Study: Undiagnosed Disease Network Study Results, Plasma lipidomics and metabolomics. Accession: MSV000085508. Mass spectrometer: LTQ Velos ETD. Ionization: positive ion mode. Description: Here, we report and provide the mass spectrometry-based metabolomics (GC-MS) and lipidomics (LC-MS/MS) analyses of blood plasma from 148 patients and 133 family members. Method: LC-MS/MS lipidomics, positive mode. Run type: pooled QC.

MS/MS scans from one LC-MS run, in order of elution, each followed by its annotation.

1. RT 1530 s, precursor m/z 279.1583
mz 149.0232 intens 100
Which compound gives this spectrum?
Ion C16H23O4+, likely [M+H]+ of C16H22O4; structure open. Class: Benzene and substituted derivatives.
Peak formulas, by exact mass: 149.0232 C8H5O3+
Chance of each structure for C16H22O4 [M+H]+: Dibutyl phthalate, CCCCOC(=O)c1ccccc1C(=O)OCCCC, p=29%; Diisobutyl phthalate, CC(C)COC(=O)c1ccccc1C(=O)OCC(C)C, p=7%; Octyl hydrogen phthalate, CCCCCCCCOC(=O)c1ccccc1C(=O)O, p=7%; none of these, p=57%

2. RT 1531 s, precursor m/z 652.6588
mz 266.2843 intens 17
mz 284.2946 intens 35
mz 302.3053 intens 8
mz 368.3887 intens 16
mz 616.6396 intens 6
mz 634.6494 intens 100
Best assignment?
[M+H]+ of Cer 42:0;O2, C42H85NO3; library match, given at the level the spectrum supports.
Peak formulas, by exact mass: 634.6494 C42H84NO2+; 616.6396 C42H82NO+; 368.3887 C24H50NO+; 302.3053 C18H40NO2+; 284.2946 C18H38NO+; 266.2843 C18H36N+

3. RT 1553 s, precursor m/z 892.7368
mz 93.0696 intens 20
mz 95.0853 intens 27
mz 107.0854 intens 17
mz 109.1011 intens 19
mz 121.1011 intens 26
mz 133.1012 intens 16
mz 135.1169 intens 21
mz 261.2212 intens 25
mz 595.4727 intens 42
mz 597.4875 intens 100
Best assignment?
triacylglycerol; TG 54:8; C57H94O6; [M+NH4]+. Only the total of carbons and double bonds is known.
Peak formulas, by exact mass: 597.4875 C39H65O4+; 595.4727 C39H63O4+; 261.2212 C18H29O+; 135.1169 C10H15+; 133.1012 C10H13+; 121.1011 C9H13+; 109.1011 C8H13+; 107.0854 C8H11+; 95.0853 C7H11+; 93.0696 C7H9+

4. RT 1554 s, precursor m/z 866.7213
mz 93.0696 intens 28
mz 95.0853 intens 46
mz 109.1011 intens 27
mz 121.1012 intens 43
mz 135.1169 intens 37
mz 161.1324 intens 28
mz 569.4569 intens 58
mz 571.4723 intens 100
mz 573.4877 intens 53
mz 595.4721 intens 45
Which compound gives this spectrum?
triacylglycerol; TG 52:7; C55H92O6; [M+NH4]+.
Peak formulas, by exact mass: 595.4721 C39H63O4+; 573.4877 C37H65O4+; 571.4723 C37H63O4+; 569.4569 C37H61O4+; 161.1324 C12H17+; 135.1169 C10H15+; 121.1012 C9H13+; 109.1011 C8H13+; 95.0853 C7H11+; 93.0696 C7H9+

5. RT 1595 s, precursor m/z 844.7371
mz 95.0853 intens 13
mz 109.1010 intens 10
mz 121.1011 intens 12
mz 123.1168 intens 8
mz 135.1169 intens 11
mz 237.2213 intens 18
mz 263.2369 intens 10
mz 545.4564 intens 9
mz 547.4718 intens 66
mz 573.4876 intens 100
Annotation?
[M+NH4]+ of TG 50:4, C53H94O6 (rule-based lipid annotation).
Peak formulas, by exact mass: 573.4876 C37H65O4+; 547.4718 C35H63O4+; 545.4564 C35H61O4+; 263.2369 C18H31O+; 237.2213 C16H29O+; 135.1169 C10H15+; 123.1168 C9H15+; 121.1011 C9H13+; 109.1010 C8H13+; 95.0853 C7H11+

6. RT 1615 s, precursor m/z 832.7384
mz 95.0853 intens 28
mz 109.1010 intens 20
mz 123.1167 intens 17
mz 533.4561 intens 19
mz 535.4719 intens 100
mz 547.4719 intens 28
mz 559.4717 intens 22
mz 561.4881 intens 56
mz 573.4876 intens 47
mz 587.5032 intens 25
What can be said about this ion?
[M+NH4]+ of TG 49:3, C52H94O6 (rule-based lipid annotation).
Peak formulas, by exact mass: 587.5032 C38H67O4+; 573.4876 C37H65O4+; 561.4881 C36H65O4+; 559.4717 C36H63O4+; 547.4719 C35H63O4+; 535.4719 C34H63O4+; 533.4561 C34H61O4+; 123.1167 C9H15+; 109.1010 C8H13+; 95.0853 C7H11+

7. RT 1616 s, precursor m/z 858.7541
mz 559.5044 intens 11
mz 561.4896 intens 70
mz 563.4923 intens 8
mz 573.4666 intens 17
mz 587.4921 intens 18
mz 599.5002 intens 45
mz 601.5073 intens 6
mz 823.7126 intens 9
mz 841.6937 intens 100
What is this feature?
Level 3: TG 51:4 | C54H96O6 | [M+NH4]+. Sum composition; the individual chains are not resolved.
Peak formulas, by exact mass: 587.4921 C37H65NO4+•

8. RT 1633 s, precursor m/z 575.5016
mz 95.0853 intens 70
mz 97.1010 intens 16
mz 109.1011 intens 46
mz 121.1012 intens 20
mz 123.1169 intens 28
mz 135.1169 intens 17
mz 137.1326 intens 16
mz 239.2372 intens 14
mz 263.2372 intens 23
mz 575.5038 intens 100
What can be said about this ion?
The ion is C37H67O4+.
Peak formulas, by exact mass: 575.5038 precursor; 263.2372 C18H31O+; 239.2372 C16H31O+; 137.1326 C10H17+; 135.1169 C10H15+; 123.1169 C9H15+; 121.1012 C9H13+; 109.1011 C8H13+; 97.1010 C7H13+; 95.0853 C7H11+

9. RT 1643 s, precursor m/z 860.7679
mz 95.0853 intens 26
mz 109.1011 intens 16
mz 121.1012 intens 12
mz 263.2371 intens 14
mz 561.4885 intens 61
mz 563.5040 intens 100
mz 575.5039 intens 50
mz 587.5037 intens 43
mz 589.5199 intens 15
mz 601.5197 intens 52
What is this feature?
Lipid: TG 51:3 (C54H98O6, [M+NH4]+).
Peak formulas, by exact mass: 601.5197 C39H69O4+; 589.5199 C38H69O4+; 587.5037 C38H67O4+; 575.5039 C37H67O4+; 563.5040 C36H67O4+; 561.4885 C36H65O4+; 263.2371 C18H31O+; 121.1012 C9H13+; 109.1011 C8H13+; 95.0853 C7H11+

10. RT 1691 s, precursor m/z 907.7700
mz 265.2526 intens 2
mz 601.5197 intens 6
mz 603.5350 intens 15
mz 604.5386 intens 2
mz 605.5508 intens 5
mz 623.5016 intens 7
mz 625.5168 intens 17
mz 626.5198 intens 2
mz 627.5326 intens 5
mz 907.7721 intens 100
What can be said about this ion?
Ion C57H104NaO6+, likely [M+Na]+ of C57H104O6; structure open. Class: Glycerolipids.
Peak formulas, by exact mass: 907.7721 precursor; 623.5016 C39H68NaO4+; 605.5508 C39H73O4+; 603.5350 C39H71O4+; 601.5197 C39H69O4+; 265.2526 C18H33O+

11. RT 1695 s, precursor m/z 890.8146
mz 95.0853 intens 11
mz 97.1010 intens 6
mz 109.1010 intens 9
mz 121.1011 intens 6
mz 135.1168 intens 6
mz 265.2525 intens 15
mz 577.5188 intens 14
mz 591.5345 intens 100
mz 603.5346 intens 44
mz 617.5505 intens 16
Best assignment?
[M+NH4]+ of TG 53:2, C56H104O6 (rule-based lipid annotation).
Peak formulas, by exact mass: 617.5505 C40H73O4+; 603.5346 C39H71O4+; 591.5345 C38H71O4+; 577.5188 C37H69O4+; 265.2525 C18H33O+; 135.1168 C10H15+; 121.1011 C9H13+; 109.1010 C8H13+; 97.1010 C7H13+; 95.0853 C7H11+

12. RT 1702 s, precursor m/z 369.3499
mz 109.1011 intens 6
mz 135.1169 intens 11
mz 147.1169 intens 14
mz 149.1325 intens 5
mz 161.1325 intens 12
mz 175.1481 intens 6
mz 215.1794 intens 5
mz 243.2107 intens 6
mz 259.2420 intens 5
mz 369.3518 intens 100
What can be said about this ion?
The ion is C27H45+. Class: Steroids and steroid derivatives.
Peak formulas, by exact mass: 369.3518 precursor; 259.2420 C19H31+; 243.2107 C18H27+; 215.1794 C16H23+; 175.1481 C13H19+; 161.1325 C12H17+; 149.1325 C11H17+; 147.1169 C11H15+; 135.1169 C10H15+; 109.1011 C8H13+

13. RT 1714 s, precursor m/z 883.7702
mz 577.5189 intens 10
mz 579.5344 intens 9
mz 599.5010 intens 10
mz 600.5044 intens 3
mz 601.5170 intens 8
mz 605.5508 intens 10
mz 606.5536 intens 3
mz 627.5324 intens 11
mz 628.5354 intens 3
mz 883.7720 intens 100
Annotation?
Ion C55H104NaO6+, likely [M+Na]+ of C55H104O6; structure open. Class: Glycerolipids.
Peak formulas, by exact mass: 883.7720 precursor; 627.5324 C39H72NaO4+; 605.5508 C39H73O4+; 599.5010 C37H68NaO4+; 579.5344 C37H71O4+; 577.5189 C37H69O4+

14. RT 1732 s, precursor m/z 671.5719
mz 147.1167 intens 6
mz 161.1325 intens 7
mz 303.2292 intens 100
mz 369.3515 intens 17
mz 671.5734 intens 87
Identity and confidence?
[M+Na]+ of C45H76O2. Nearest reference: CE 18:2; the fit is partial. (cholesteryl ester).
Peak formulas, by exact mass: 671.5734 precursor; 369.3515 C27H45+; 303.2292 C18H32NaO2+; 161.1325 C12H17+

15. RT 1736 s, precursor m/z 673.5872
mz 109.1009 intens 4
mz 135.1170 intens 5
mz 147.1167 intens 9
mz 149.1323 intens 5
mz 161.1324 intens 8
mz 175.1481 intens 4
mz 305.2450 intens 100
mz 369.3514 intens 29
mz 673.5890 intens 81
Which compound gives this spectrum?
Ion C45H78NaO2+, likely [M+Na]+ of C45H78O2; structure open.
Peak formulas, by exact mass: 673.5890 precursor; 369.3514 C27H45+; 305.2450 C18H34NaO2+; 175.1481 C13H19+; 161.1324 C12H17+; 149.1323 C11H17+; 147.1167 C11H15+; 135.1170 C10H15+; 109.1009 C8H13+

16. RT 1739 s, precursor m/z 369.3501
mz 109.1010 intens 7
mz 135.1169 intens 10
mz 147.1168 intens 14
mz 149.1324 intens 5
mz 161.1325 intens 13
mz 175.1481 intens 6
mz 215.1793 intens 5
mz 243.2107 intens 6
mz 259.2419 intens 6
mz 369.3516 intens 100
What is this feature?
The ion is C27H45+. Class: Steroids and steroid derivatives.
Peak formulas, by exact mass: 369.3516 precursor; 259.2419 C19H31+; 243.2107 C18H27+; 215.1793 C16H23+; 175.1481 C13H19+; 161.1325 C12H17+; 149.1324 C11H17+; 147.1168 C11H15+; 135.1169 C10H15+; 109.1010 C8H13+

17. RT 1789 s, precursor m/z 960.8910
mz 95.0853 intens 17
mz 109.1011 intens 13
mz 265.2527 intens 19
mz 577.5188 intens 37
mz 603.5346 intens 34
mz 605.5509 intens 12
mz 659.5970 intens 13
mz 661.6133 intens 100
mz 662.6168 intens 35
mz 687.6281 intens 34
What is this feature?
triacylglycerol; TG 58:2; C61H114O6; [M+NH4]+.
Peak formulas, by exact mass: 687.6281 C45H83O4+; 661.6133 C43H81O4+; 659.5970 C43H79O4+; 605.5509 C39H73O4+; 603.5346 C39H71O4+; 577.5188 C37H69O4+; 265.2527 C18H33O+; 109.1011 C8H13+; 95.0853 C7H11+
